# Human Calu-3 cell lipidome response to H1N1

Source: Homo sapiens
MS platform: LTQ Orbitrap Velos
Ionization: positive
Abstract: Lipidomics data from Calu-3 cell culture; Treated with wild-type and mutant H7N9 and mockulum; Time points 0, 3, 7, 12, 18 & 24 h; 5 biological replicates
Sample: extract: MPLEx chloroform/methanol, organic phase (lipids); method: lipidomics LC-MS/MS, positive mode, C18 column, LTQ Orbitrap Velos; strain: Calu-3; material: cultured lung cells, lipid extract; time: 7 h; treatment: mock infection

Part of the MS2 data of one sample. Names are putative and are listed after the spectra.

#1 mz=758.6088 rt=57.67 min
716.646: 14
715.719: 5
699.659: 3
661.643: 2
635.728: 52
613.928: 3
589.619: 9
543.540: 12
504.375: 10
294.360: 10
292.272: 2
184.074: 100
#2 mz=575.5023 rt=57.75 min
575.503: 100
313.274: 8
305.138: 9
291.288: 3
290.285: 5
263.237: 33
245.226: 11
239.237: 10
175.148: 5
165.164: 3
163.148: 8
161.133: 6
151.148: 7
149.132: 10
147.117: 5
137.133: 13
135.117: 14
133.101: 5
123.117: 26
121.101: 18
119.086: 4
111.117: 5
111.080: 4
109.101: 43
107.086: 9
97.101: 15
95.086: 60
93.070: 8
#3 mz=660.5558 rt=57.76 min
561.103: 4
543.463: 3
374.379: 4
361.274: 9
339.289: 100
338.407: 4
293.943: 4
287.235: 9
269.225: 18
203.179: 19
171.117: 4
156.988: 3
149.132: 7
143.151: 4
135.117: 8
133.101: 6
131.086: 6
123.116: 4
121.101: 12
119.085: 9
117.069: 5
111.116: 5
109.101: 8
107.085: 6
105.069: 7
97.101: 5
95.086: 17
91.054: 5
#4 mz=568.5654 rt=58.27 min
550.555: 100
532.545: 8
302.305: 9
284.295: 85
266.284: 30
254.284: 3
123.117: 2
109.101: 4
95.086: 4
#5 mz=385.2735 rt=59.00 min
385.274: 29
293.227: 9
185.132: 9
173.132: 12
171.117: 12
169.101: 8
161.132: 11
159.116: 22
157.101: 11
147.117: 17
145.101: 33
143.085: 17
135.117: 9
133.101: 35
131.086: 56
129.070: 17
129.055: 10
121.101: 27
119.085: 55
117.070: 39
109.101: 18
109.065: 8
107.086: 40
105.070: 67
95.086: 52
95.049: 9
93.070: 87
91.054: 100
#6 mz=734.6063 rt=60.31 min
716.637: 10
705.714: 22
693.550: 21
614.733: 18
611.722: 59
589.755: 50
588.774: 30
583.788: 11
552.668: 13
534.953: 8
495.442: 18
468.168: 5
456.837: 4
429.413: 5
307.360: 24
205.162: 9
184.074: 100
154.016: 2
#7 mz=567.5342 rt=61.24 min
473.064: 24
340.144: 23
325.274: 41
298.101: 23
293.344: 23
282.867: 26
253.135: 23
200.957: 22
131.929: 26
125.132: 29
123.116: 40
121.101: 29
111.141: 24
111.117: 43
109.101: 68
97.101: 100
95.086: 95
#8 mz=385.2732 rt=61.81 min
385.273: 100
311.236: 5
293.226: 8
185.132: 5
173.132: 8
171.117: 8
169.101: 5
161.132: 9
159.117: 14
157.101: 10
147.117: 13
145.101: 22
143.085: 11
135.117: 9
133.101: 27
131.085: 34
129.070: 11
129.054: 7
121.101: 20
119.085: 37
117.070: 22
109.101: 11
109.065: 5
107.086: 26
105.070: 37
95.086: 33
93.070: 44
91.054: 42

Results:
1 (758.6088): Level 4: C43H85NO7P+.
Fragment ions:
184.074 C5H15NO4P+
2 (575.5023): Likely formula C37H68O5 ([M+H-H2O]+, ion C37H67O4+). Likely class: Glycerolipids.
Fragment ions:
93.070 C7H9+
95.086 C7H11+
97.101 C7H13+
107.086 C8H11+
109.101 C8H13+
111.080 C7H11O+
111.117 C8H15+
119.086 C9H11+
121.101 C9H13+
123.117 C9H15+
133.101 C10H13+
135.117 C10H15+
137.133 C10H17+
147.117 C11H15+
149.132 C11H17+
151.148 C11H19+
161.133 C12H17+
163.148 C12H19+
165.164 C12H21+
175.148 C13H19+
239.237 C16H31O+
245.226 C18H29+
263.237 C18H31O+
313.274 C19H37O3+
575.503 C37H67O4+ precursor
3 (660.5558): Best ion formula, uncertain: C41H74NO5+.
Fragment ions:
91.054 C7H7+
95.086 C7H11+
97.101 C7H13+
105.069 C8H9+
107.085 C8H11+
109.101 C8H13+
111.116 C8H15+
117.069 C9H9+
119.085 C9H11+
121.101 C9H13+
123.116 C9H15+
131.086 C10H11+
133.101 C10H13+
135.117 C10H15+
149.132 C11H17+
171.117 C13H15+
203.179 C15H23+
339.289 C21H39O3+
361.274 C23H37O3+
4 (568.5654): C36H73NO3, seen as [M+H]+: Cer 36:0;O2.
Fragment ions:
95.086 C7H11+
109.101 C8H13+
123.117 C9H15+
254.284 C17H36N+
266.284 C18H36N+
284.295 C18H38NO+
302.305 C18H40NO2+
532.545 C36H70NO+ (2 H2O lost)
550.555 C36H72NO2+ (H2O lost)
5 (385.2735): Ion formula C25H37O3+; adduct and structure open.
Fragment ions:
91.054 C7H7+
93.070 C7H9+
95.049 C6H7O+
95.086 C7H11+
105.070 C8H9+
107.086 C8H11+
109.065 C7H9O+
109.101 C8H13+
117.070 C9H9+
119.085 C9H11+
121.101 C9H13+
129.055 C6H9O3+
129.070 C10H9+
131.086 C10H11+
133.101 C10H13+
135.117 C10H15+
143.085 C11H11+
145.101 C11H13+
147.117 C11H15+
157.101 C12H13+
159.116 C12H15+
161.132 C12H17+
169.101 C13H13+
171.117 C13H15+
173.132 C13H17+
185.132 C14H17+
293.227 C22H29+ (C3H8O3 lost)
385.274 C25H37O3+ precursor
6 (734.6063): Level 3: PC O-33:0 | C41H84NO7P | [M+H]+.
Fragment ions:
184.074 C5H15NO4P+
495.442 C31H59O4+
7 (567.5342): Ion formula C36H71O4+; adduct and structure open.
Fragment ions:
95.086 C7H11+
97.101 C7H13+
109.101 C8H13+
111.117 C8H15+
121.101 C9H13+
123.116 C9H15+
125.132 C9H17+
325.274 C20H37O3+
8 (385.2732): Ion formula C25H37O3+; adduct and structure open.
Fragment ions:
91.054 C7H7+
93.070 C7H9+
95.086 C7H11+
105.070 C8H9+
107.086 C8H11+
109.065 C7H9O+
109.101 C8H13+
117.070 C9H9+
119.085 C9H11+
121.101 C9H13+
129.054 C6H9O3+
129.070 C10H9+
131.085 C10H11+
133.101 C10H13+
135.117 C10H15+
143.085 C11H11+
145.101 C11H13+
147.117 C11H15+
157.101 C12H13+
159.117 C12H15+
161.132 C12H17+
169.101 C13H13+
171.117 C13H15+
173.132 C13H17+
185.132 C14H17+
293.226 C22H29+ (C3H8O3 lost)
311.236 C22H31O+ (C3H6O2 lost)
385.273 C25H37O3+ precursor
